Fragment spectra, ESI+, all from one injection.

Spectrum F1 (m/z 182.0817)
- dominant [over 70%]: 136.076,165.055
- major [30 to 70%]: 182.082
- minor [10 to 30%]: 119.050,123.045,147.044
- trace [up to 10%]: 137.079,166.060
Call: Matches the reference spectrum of Tyrosine. Formula C9H11NO3, ion [M+H]+, structure NC(Cc1ccc(O)cc1)C(=O)O. Stereochemistry is not determined. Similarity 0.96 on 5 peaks. Eluted at 0.4 min.
Annotated peaks: 182.082 C9H12NO3+ precursor; 165.055 C9H9O3+ (loss of NH3); 147.044 C9H7O2+ (loss of H2O + NH3); 136.076 C8H10NO+ (loss of CH2O2); 123.045 C7H7O2+ (loss of C2H5NO); 119.050 C8H7O+ (loss of CH5NO2)

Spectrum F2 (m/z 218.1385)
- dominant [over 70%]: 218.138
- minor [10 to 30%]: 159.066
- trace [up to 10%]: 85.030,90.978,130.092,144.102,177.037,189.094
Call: Composition C10H20NO4+; not identified further. Confidence 1.00. Eluted at 0.5 min.
Annotated peaks: 218.138 C10H20NO4+ precursor; 159.066 C7H11O4+ (loss of C3H9N); 144.102 C7H14NO2+ (loss of C3H6O2); 85.030 C4H5O2+ (loss of C6H15NO2)

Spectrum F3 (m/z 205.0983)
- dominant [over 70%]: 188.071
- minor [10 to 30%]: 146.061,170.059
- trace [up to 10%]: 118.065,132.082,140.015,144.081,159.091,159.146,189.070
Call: [M+H]+, C11H12N2O2, NC(Cc1c[nH]c2ccccc12)C(=O)O, Tryptophan [level 2] The spectrum does not separate it from O=C(O)CNCc1c[nH]c2ccccc12. Class: Indoles and derivatives. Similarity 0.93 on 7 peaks. Eluted at 1.3 min.
Annotated peaks: 188.071 C11H10NO2+ (loss of NH3); 170.059 C11H8NO+ (loss of H2O + NH3); 159.091 C10H11N2+ (loss of CH2O2); 146.061 C9H8NO+ (loss of C2H5NO); 144.081 C10H10N+ (loss of CH3NO2); 132.082 C9H10N+ (loss of C2H3NO2); 118.065 C8H8N+ (loss of C3H5NO2)

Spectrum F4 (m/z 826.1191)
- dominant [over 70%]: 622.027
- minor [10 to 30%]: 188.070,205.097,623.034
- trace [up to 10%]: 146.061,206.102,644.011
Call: No annotation. Eluted at 1.4 min.

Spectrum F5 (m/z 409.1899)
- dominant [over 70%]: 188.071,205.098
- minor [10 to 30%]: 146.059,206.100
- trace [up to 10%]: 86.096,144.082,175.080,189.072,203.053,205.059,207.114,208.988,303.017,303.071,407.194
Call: Composition C22H25N4O4+; not identified further. Class: Indoles and derivatives. Confidence 0.99. Eluted at 1.5 min.
Annotated peaks: 207.114 C11H15N2O2+; 205.098 C11H13N2O2+; 205.059 C10H9N2O3+; 188.071 C11H10NO2+; 144.082 C10H10N+

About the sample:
Sample origin: Homo sapiens
Mass spectrometer: maXis
Preparation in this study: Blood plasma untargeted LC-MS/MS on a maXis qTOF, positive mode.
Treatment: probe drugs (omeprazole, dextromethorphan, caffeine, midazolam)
Clinical group: after antibiotics
Time: 360 min after dosing
Material: blood plasma
Method: LC-MS/MS positive mode maXis
Study: INN - Drug Metabolism Blood
Accession: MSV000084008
